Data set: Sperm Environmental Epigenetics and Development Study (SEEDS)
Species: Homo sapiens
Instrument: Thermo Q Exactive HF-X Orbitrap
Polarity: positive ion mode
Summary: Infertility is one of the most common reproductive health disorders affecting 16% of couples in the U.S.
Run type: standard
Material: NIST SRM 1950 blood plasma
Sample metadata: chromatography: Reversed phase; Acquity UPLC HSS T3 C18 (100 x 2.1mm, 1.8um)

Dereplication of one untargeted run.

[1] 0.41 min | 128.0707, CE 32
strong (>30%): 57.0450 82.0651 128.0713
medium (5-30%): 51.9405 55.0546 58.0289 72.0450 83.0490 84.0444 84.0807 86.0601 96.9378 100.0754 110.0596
Ion formula C6H10NO2+; adduct and structure open. Likely class: Carboxylic acids and derivatives. Confidence 0.99.
Annotated peaks: 128.0713: C6H10NO2+ (precursor) | 110.0596: C6H8NO+ loss of H2O | 100.0754: C5H10NO+ loss of CO | 86.0601: C4H8NO+ loss of C2H2O | 84.0807: C5H10N+ loss of CO2 | 84.0444: C4H6NO+ loss of C2H4O | 83.0490: C5H7O+ loss of CH3NO | 82.0651: C5H8N+ loss of CH2O2 | 72.0450: C3H6NO+ loss of C3H4O | 58.0289: C2H4NO+ loss of C4H6O | 55.0546: C4H7+ loss of C2H3NO2
Structure candidates, most likely first: 12% 2,3,4,5-tetrahydropyridine-2-carboxylic acid, O=C(O)C1CCCC=N1 as [M+H]+ | 6% O=C(O)C1CCC(O)CN1 as [M+H-H2O]+ | 4% Allysine, NC(CCCC=O)C(=O)O as [M+H-H2O]+ | 78% not listed

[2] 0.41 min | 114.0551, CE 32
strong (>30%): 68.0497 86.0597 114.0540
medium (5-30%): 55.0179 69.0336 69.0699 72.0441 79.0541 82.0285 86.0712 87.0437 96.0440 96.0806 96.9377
Likely formula C5H7NO2 ([M+H]+, ion C5H8NO2+). Confidence 0.92.
Annotated peaks: 114.0540: C5H8NO2+ (precursor) | 96.0440: C5H6NO+ loss of H2O | 87.0437: C4H7O2+ loss of HCN | 86.0597: C4H8NO+ loss of CO | 82.0285: C4H4NO+ loss of CH4O | 72.0441: C3H6NO+ loss of C2H2O | 69.0336: C4H5O+ loss of CH3NO | 68.0497: C4H6N+ loss of CH2O2 | 55.0179: C3H3O+ loss of C2H5NO
Structure candidates for C5H7NO2 [M+H]+, most likely first: 11% N-Methylsuccinimide, CN1C(=O)CCC1=O | 89% not listed

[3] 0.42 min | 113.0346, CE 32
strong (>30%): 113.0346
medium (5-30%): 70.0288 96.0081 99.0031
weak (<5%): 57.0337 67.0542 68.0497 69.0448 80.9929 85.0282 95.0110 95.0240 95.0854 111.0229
Likely formula C4H4N2O2 ([M+H]+, ion C4H5N2O2+). Likely class: Diazines. Confidence 0.91.
Annotated peaks: 113.0346: C4H5N2O2+ (precursor) | 96.0081: C4H2NO2+ loss of NH3 | 95.0240: C4H3N2O+ loss of H2O | 70.0288: C3H4NO+ loss of HNCO | 69.0448: C3H5N2+ loss of CO2 | 57.0337: C3H5O+ loss of CN2O
Structure candidates for C4H4N2O2 [M+H]+, most likely first: 36% Uracil, O=c1cc[nH]c(=O)[nH]1 | 64% not listed

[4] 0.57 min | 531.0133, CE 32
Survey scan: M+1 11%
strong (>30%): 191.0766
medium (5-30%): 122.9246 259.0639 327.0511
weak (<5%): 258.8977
No confident match or formula.

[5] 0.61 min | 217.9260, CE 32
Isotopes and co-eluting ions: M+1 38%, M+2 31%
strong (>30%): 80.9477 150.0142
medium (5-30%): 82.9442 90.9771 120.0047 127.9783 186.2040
Unknown.

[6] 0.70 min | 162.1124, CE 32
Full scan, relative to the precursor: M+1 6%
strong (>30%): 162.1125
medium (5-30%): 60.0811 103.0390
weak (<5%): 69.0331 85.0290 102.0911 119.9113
Ion formula C7H16NO3+; adduct and structure open. Confidence 1.00.
Annotated peaks: 162.1125: C7H16NO3+ (precursor) | 103.0390: C4H7O3+ loss of C3H9N | 102.0911: C5H12NO+ loss of C2H4O2 | 85.0290: C4H5O2+ loss of C3H11NO | 69.0331: C4H5O+ loss of C3H11NO2 | 60.0811: C3H10N+

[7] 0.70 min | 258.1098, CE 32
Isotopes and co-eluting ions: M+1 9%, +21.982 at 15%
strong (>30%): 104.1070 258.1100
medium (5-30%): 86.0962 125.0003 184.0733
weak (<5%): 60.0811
Glycero-3-phosphocholine, C8H20NO6P, [M+H]+, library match (level 2). SMILES C[N+](C)(C)CCOP(=O)([O-])OCC(O)CO. Compound class: Lipids and lipid-like molecules > Glycerophospholipids.
Annotated peaks: 258.1100: C8H21NO6P+ (precursor) | 184.0733: C5H15NO4P+ loss of C3H6O2 | 125.0003: C2H6O4P+ | 104.1070: C5H14NO+ | 86.0962: C5H12N+ | 60.0811: C3H10N+

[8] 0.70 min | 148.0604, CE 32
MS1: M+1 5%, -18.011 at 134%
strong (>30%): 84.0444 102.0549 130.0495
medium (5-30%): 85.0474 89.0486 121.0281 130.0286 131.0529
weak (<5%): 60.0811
Neutral formula C5H9NO4 ([M+H]+); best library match glutamic acid, SMILES NC(CCC(=O)O)C(=O)O. Belongs to Organic acids and derivatives / Carboxylic acids and derivatives.
Annotated peaks: 130.0495: C5H8NO3+ loss of H2O | 102.0549: C4H8NO2+ loss of CH2O2 | 84.0444: C4H6NO+ loss of CH2O2 + H2O

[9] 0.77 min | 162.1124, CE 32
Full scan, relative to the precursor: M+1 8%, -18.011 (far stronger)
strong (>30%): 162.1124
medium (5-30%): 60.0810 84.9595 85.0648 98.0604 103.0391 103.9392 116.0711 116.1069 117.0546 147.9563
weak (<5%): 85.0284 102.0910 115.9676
Ion formula C7H16NO3+; adduct and structure open. Confidence 0.98.
Annotated peaks: 162.1124: C7H16NO3+ (precursor) | 117.0546: C5H9O3+ loss of C2H7N | 116.1069: C6H14NO+ loss of CH2O2 | 116.0711: C5H10NO2+ loss of C2H6O | 103.0391: C4H7O3+ loss of C3H9N | 102.0910: C5H12NO+ loss of C2H4O2 | 98.0604: C5H8NO+ loss of C2H8O2 | 85.0648: C5H9O+ loss of C2H7NO2 | 85.0284: C4H5O2+ loss of C3H11NO | 60.0810: C3H10N+
Structure candidates for C7H16NO3 [M]+, most likely first: 30% Carnitine, C[N+](C)(C)CC(O)CC(=O)O | 70% not listed

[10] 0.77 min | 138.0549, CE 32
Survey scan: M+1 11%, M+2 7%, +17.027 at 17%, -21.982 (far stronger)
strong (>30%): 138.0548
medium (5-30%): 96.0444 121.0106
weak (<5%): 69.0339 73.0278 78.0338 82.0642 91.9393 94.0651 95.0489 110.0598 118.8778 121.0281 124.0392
Ion formula C7H8NO2+; adduct and structure open. Confidence 1.00.
Annotated peaks: 138.0548: C7H8NO2+ (precursor) | 124.0392: C6H6NO2+ loss of CH2 | 121.0281: C7H5O2+ loss of NH3 | 110.0598: C6H8NO+ loss of CO | 96.0444: C5H6NO+ loss of C2H2O | 95.0489: C6H7O+ loss of HNCO | 94.0651: C6H8N+ loss of CO2 | 82.0642: C5H8N+ loss of C2O2 | 78.0338: C5H4N+ loss of C2H4O2 | 73.0278: C3H5O2+ loss of C4H3N | 69.0339: C4H5O+ loss of C3H3NO

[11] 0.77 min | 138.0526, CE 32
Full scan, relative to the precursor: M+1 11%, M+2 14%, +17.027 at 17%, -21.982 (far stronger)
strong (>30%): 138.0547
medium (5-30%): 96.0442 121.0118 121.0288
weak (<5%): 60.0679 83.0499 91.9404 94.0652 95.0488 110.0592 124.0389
Ion formula C7H8NO2+; adduct and structure open. Confidence 0.92.
Annotated peaks: 138.0547: C7H8NO2+ (precursor) | 124.0389: C6H6NO2+ loss of CH2 | 121.0288: C7H5O2+ loss of NH3 | 110.0592: C6H8NO+ loss of CO | 96.0442: C5H6NO+ loss of C2H2O | 95.0488: C6H7O+ loss of HNCO | 94.0652: C6H8N+ loss of CO2 | 83.0499: C5H7O+ loss of C2HNO

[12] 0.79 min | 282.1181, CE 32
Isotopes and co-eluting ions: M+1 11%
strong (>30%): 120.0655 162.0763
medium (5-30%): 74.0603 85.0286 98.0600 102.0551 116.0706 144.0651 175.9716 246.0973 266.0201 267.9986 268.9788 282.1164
Likely formula C10H19NO8 ([M+H]+, ion C10H20NO8+). Confidence 0.96.
Annotated peaks: 282.1164: C10H20NO8+ (precursor) | 246.0973: C10H16NO6+ loss of 2 H2O | 162.0763: C6H12NO4+ | 144.0651: C6H10NO3+ | 120.0655: C4H10NO3+ | 116.0706: C5H10NO2+ | 102.0551: C4H8NO2+ | 98.0600: C5H8NO+ | 85.0286: C4H5O2+ | 74.0603: C3H8NO+
Structure candidates for C10H19NO8 [M+H]+, most likely first: 40% CC(O)C(NC1OC(CO)C(O)C(O)C1O)C(=O)O | 4% CC(O)C(NC1(CO)OC(CO)C(O)C1O)C(=O)O | 4% O-(alpha-mannosyl)-threonine, CC(OC1OC(CO)C(O)C(O)C1O)C(N)C(=O)O | 52% not listed

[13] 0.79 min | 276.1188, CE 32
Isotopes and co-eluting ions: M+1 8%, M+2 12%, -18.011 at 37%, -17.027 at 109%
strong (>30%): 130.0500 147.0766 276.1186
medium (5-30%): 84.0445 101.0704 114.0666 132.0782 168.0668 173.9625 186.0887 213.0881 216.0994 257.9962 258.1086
Ion formula C10H18N3O6+; adduct and structure open. Likely class: Carboxylic acids and derivatives. Confidence 1.00.
Annotated peaks: 276.1186: C10H18N3O6+ (precursor) | 258.1086: C10H16N3O5+ loss of H2O | 213.0881: C9H13N2O4+ loss of CH5NO2 | 147.0766: C5H11N2O3+ | 130.0500: C5H8NO3+ | 114.0666: C4H8N3O+ | 101.0704: C4H9N2O+ | 84.0445: C4H6NO+

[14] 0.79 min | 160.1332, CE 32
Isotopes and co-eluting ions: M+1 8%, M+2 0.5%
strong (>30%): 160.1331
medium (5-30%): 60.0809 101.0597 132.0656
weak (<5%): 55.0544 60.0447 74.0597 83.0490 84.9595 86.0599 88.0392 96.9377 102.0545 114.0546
Ion formula C8H18NO2+; adduct and structure open. Confidence 1.00.
Annotated peaks: 160.1331: C8H18NO2+ (precursor) | 101.0597: C5H9O2+ loss of C3H9N | 88.0392: C3H6NO2+ loss of C5H12 | 86.0599: C4H8NO+ loss of C4H10O | 83.0490: C5H7O+ loss of C3H11NO | 60.0809: C3H10N+ | 60.0447: C2H6NO+ | 55.0544: C4H7+

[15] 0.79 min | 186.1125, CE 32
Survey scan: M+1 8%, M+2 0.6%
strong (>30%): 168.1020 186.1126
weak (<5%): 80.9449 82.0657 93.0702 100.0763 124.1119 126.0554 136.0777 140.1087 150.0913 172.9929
Neutral formula C9H15NO3 ([M+H]+); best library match Ecgonine, SMILES CN1C2CCC1C(C(=O)O)C(O)C2. Compound class: Alkaloids and derivatives > Tropane alkaloids.
Annotated peaks: 186.1126: C9H16NO3+ (precursor) | 168.1020: C9H14NO2+ loss of H2O | 124.1119: C8H14N+ loss of CH2O3 | 100.0763: C5H10NO+ loss of C4H6O2 | 93.0702: C7H9+ loss of C2H7NO3 | 82.0657: C5H8N+

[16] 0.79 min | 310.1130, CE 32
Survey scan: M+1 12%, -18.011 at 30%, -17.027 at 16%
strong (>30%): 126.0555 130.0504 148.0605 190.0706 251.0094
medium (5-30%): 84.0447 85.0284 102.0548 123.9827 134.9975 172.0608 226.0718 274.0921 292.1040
Likely formula C11H19NO9 ([M+H]+, ion C11H20NO9+). Confidence 0.97.
Annotated peaks: 274.0921: C11H16NO7+ loss of 2 H2O | 226.0718: C10H12NO5+ loss of CH8O4 | 190.0706: C7H12NO5+ | 172.0608: C7H10NO4+ | 148.0605: C5H10NO4+ | 130.0504: C5H8NO3+ | 126.0555: C6H8NO2+ | 102.0548: C4H8NO2+ | 85.0284: C4H5O2+ | 84.0447: C4H6NO+
Structure candidates for C11H19NO9 [M+H]+, most likely first: 18% O=CC(NC(CCC(=O)O)C(=O)O)C(O)C(O)C(O)CO | 10% O=C(O)CCC(NC1OC(CO)C(O)C(O)C1O)C(=O)O | 8% NC(CCC(=O)OC1OC(CO)C(O)C(O)C1O)C(=O)O | 4% O=C(O)CCC(NC1(CO)OC(CO)C(O)C1O)C(=O)O | 60% not listed

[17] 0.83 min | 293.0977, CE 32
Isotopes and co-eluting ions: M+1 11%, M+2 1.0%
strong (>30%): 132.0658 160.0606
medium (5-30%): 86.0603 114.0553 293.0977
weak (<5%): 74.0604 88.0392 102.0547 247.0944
C10H16N2O8, seen as [M+H]+. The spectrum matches EDTA, O=C(O)CN(CCN(CC(=O)O)CC(=O)O)CC(=O)O (MSI level 2). Belongs to Organic acids and derivatives / Carboxylic acids and derivatives.
Annotated peaks: 293.0977: C10H17N2O8+ (precursor) | 160.0606: C6H10NO4+ (*CCN(CC(=O)O)CC(=O)O) | 132.0658: C5H10NO3+ | 114.0553: C5H8NO2+ | 102.0547: C4H8NO2+ | 88.0392: C3H6NO2+ | 86.0603: C4H8NO+ | 74.0604: C3H8NO+

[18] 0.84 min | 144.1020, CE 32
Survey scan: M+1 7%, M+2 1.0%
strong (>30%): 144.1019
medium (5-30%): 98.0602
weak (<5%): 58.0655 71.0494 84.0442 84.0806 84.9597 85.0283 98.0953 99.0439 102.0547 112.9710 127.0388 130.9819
Ion formula C7H14NO2+; adduct and structure open. Confidence 0.98.
Annotated peaks: 144.1019: C7H14NO2+ (precursor) | 102.0547: C4H8NO2+ loss of C3H6 | 99.0439: C5H7O2+ loss of C2H7N | 98.0602: C5H8NO+ loss of C2H6O | 85.0283: C4H5O2+ loss of C3H9N | 84.0806: C5H10N+ loss of C2H4O2 | 84.0442: C4H6NO+ loss of C3H8O | 71.0494: C4H7O+ loss of C3H7NO | 58.0655: C3H8N+ loss of C4H6O2

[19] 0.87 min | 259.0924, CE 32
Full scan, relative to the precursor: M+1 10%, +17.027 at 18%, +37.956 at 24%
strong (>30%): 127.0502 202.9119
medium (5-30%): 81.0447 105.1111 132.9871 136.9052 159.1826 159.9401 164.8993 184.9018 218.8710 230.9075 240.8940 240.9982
Likely formula C10H14N2O6 ([M+H]+, ion C10H15N2O6+). Confidence 0.96.
Annotated peaks: 132.9871: C2HN2O5+ | 127.0502: C5H7N2O2+ | 81.0447: C4H5N2+
Structure candidates for C10H14N2O6 [M+H]+, most likely first: 18% 5-Methyluridine, Cc1cn(C2OC(CO)C(O)C2O)c(=O)[nH]c1=O | 8% Imidazoleacetic acid riboside, O=C(O)Cc1cn(C2OC(CO)C(O)C2O)cn1 | 5% O=C(O)Cc1cncn1C1OC(CO)C(O)C1O | 69% not listed

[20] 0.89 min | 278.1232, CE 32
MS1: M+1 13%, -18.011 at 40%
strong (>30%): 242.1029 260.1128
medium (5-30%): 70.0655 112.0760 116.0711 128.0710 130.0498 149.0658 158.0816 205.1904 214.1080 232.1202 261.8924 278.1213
Likely formula C11H19NO7 ([M+H]+, ion C11H20NO7+). Likely class: Carboxylic acids and derivatives. Confidence 0.96.
Annotated peaks: 278.1213: C11H20NO7+ (precursor) | 260.1128: C11H18NO6+ loss of H2O | 242.1029: C11H16NO5+ loss of 2 H2O | 214.1080: C10H16NO4+ loss of CH2O2 + H2O | 158.0816: C7H12NO3+ | 130.0498: C5H8NO3+ | 128.0710: C6H10NO2+ | 116.0711: C5H10NO2+ | 112.0760: C6H10NO+ | 70.0655: C4H8N+
Structure candidates for C11H19NO7 [M+H]+, most likely first: 27% N-(1-Deoxy-1-fructosyl)proline, O=C(O)C1CCCN1CC1(O)OC(CO)C(O)C1O | 16% O=C(O)C1CCCN1CC1(O)OCC(O)C(O)C1O | 4% O=C(OCC1OC(O)C(O)C(O)C1O)C1CCCN1 | 4% O=CC(O)C(O)C(O)C(O)CN1CCCC1C(=O)O (in silico) | 49% not listed

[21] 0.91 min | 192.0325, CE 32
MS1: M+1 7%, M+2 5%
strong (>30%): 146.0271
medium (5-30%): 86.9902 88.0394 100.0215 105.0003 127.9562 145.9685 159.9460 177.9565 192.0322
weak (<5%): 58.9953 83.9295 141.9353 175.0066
Likely formula C6H9NO4S ([M+H]+, ion C6H10NO4S+). Likely class: Carboxylic acids and derivatives. Confidence 0.96.
Annotated peaks: 192.0322: C6H10NO4S+ (precursor) | 146.0271: C5H8NO2S+ loss of CH2O2 | 105.0003: C3H5O2S+ loss of C3H5NO2 | 100.0215: C4H6NS+ loss of C2H4O4 | 88.0394: C3H6NO2+ | 86.9902: C3H3OS+
Structure candidates for C6H9NO4S [M+H]+, most likely first: 50% 2-methyl-1,3-thiazolidine-2,4-dicarboxylic acid, CC1(C(=O)O)NC(C(=O)O)CS1 | 8% 2-(carboxymethyl)-1,3-thiazolidine-4-carboxylic acid, O=C(O)CC1NC(C(=O)O)CS1 | 5% 2-methyl-1,3-thiazolidine-2,5-dicarboxylic acid, CC1(C(=O)O)NCC(C(=O)O)S1 | 4% thiomorpholine-3,5-dicarboxylic acid, O=C(O)C1CSCC(C(=O)O)N1 | 33% not listed

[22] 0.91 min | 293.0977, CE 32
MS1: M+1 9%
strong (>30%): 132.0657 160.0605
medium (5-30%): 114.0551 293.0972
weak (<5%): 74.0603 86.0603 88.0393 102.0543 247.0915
[M+H]+, C10H16N2O8, O=C(O)CN(CCN(CC(=O)O)CC(=O)O)CC(=O)O, EDTA [level 2]. Class: Organic acids and derivatives / Carboxylic acids and derivatives.
Annotated peaks: 293.0972: C10H17N2O8+ (precursor) | 160.0605: C6H10NO4+ (*CCN(CC(=O)O)CC(=O)O) | 132.0657: C5H10NO3+ | 114.0551: C5H8NO2+ | 102.0543: C4H8NO2+ | 88.0393: C3H6NO2+ | 86.0603: C4H8NO+ | 74.0603: C3H8NO+

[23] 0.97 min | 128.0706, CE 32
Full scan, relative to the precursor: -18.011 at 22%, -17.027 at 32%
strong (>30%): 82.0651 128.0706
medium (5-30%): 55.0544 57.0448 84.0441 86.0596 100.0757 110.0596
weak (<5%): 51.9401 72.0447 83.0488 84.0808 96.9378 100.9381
Ion formula C6H10NO2+; adduct and structure open. Likely class: Carboxylic acids and derivatives. Confidence 1.00.
Annotated peaks: 128.0706: C6H10NO2+ (precursor) | 110.0596: C6H8NO+ loss of H2O | 100.0757: C5H10NO+ loss of CO | 86.0596: C4H8NO+ loss of C2H2O | 84.0808: C5H10N+ loss of CO2 | 84.0441: C4H6NO+ loss of C2H4O | 82.0651: C5H8N+ loss of CH2O2 | 55.0544: C4H7+ loss of C2H3NO2

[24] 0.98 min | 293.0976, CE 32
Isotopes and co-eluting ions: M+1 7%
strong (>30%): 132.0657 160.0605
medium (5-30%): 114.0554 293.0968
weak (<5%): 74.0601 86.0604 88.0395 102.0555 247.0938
Neutral formula C10H16N2O8 ([M+H]+); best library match EDTA, SMILES O=C(O)CN(CCN(CC(=O)O)CC(=O)O)CC(=O)O. (Carboxylic acids and derivatives).
Annotated peaks: 293.0968: C10H17N2O8+ (precursor) | 160.0605: C6H10NO4+ (*CCN(CC(=O)O)CC(=O)O) | 132.0657: C5H10NO3+ | 114.0554: C5H8NO2+ | 102.0555: C4H8NO2+ | 88.0395: C3H6NO2+ | 86.0604: C4H8NO+ | 74.0601: C3H8NO+

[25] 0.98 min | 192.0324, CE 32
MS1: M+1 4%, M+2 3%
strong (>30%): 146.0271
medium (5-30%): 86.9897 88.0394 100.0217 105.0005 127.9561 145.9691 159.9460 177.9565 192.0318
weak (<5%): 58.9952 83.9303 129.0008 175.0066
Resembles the [M+H]+ spectrum of a known compound (CC(NC(CS)C(=O)O)C(=O)O, m/z 194.0482); the precursor differs by -H2. So [M+H]+ of C6H9NO4S. Reads as two fewer hydrogens (one more ring or double bond). The formula is firmer than the structure.
Annotated peaks: 192.0318: C6H10NO4S+ (precursor) | 146.0271: C5H8NO2S+ loss of CH2O2 | 129.0008: C5H5O2S+ loss of CH5NO2 | 105.0005: C3H5O2S+ loss of C3H5NO2 | 100.0217: C4H6NS+ loss of C2H4O4 | 88.0394: C3H6NO2+ | 86.9897: C3H3OS+ | 58.9952: C2H3S+

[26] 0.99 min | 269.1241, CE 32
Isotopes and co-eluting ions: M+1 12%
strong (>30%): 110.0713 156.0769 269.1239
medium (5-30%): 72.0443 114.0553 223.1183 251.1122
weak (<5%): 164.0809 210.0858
Putatively N-Acetyl-L-carnosine (C11H16N4O4, [M+H]+): C(=O)(O)C(Cc1cnc[nH]1)NC(=O)CCNC(C)=O No standard was run, so an isomer is possible. Compound class: Organic acids and derivatives > Peptidomimetics.
Annotated peaks: 269.1239: C11H17N4O4+ (precursor) | 223.1183: C10H15N4O2+ loss of CH2O2 | 156.0769: C6H10N3O2+ (*NC(Cc1cnc[nH]1)C(=O)O) | 114.0553: C5H8NO2+ (*C(=O)CCNC(C)=O) | 110.0713: C5H8N3+ histidine immonium | 72.0443: C3H6NO+

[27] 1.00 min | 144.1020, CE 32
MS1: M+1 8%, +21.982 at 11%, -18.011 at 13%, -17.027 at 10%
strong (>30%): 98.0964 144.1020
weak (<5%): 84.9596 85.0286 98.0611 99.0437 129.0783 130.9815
Ion formula C7H14NO2+; adduct and structure open. Confidence 1.00.
Annotated peaks: 144.1020: C7H14NO2+ (precursor) | 98.0964: C6H12N+ loss of CH2O2

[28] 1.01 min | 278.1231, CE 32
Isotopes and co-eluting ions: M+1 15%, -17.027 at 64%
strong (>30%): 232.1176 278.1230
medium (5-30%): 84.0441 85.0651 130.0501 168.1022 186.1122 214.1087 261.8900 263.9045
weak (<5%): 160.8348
Likely formula C11H19NO7 ([M+H]+, ion C11H20NO7+). Likely class: Carboxylic acids and derivatives. Confidence 0.97.
Annotated peaks: 278.1230: C11H20NO7+ (precursor) | 232.1176: C10H18NO5+ loss of CH2O2 | 186.1122: C9H16NO3+ loss of C2H4O4 | 168.1022: C9H14NO2+ | 130.0501: C5H8NO3+ | 85.0651: C5H9O+ | 84.0441: C4H6NO+

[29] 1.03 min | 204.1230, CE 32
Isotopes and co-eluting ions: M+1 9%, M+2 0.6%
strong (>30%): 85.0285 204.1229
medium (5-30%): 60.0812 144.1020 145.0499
Ion formula C9H18NO4+; adduct and structure open. Likely class: Carboxylic acids and derivatives. Confidence 1.00.
Annotated peaks: 204.1229: C9H18NO4+ (precursor) | 145.0499: C6H9O4+ loss of C3H9N | 144.1020: C7H14NO2+ loss of C2H4O2 | 85.0285: C4H5O2+ | 60.0812: C3H10N+

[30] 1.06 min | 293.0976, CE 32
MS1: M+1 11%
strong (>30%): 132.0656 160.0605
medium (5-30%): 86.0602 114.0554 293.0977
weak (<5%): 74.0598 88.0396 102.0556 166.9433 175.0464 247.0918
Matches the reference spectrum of EDTA. Formula C10H16N2O8, ion [M+H]+, structure O=C(O)CN(CCN(CC(=O)O)CC(=O)O)CC(=O)O. Compound class: Organic acids and derivatives / Carboxylic acids and derivatives.
Annotated peaks: 293.0977: C10H17N2O8+ (precursor) | 247.0918: C9H15N2O6+ loss of CH2O2 | 160.0605: C6H10NO4+ (*CCN(CC(=O)O)CC(=O)O) | 132.0656: C5H10NO3+ | 114.0554: C5H8NO2+ | 102.0556: C4H8NO2+ | 88.0396: C3H6NO2+ | 86.0602: C4H8NO+ | 74.0598: C3H8NO+

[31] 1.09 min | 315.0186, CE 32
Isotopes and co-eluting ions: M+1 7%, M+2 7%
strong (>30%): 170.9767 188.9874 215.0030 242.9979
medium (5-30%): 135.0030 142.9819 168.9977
Unknown.

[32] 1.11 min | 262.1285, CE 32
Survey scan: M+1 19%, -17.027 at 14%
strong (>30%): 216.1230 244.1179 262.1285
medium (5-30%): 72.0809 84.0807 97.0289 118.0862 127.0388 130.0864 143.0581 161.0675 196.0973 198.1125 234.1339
Ion formula C11H20NO6+; adduct and structure open. Likely class: Carboxylic acids and derivatives. Confidence 1.00.
Annotated peaks: 262.1285: C11H20NO6+ (precursor) | 244.1179: C11H18NO5+ loss of H2O | 234.1339: C10H20NO5+ loss of CO | 216.1230: C10H18NO4+ loss of CH2O2 | 198.1125: C10H16NO3+ loss of CH2O2 + H2O | 196.0973: C10H14NO3+ loss of CH6O3 | 130.0864: C6H12NO2+ | 127.0388: C6H7O3+ | 118.0862: C5H12NO2+ | 97.0289: C5H5O2+ | 84.0807: C5H10N+ | 72.0809: C4H10N+

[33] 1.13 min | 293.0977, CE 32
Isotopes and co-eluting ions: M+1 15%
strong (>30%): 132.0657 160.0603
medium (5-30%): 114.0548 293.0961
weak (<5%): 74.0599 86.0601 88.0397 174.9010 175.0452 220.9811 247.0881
Putatively EDTA (C10H16N2O8, [M+H]+): O=C(O)CN(CCN(CC(=O)O)CC(=O)O)CC(=O)O. Compound class: Carboxylic acids and derivatives.
Annotated peaks: 293.0961: C10H17N2O8+ (precursor) | 160.0603: C6H10NO4+ (*CCN(CC(=O)O)CC(=O)O) | 132.0657: C5H10NO3+ | 114.0548: C5H8NO2+ | 88.0397: C3H6NO2+ | 86.0601: C4H8NO+
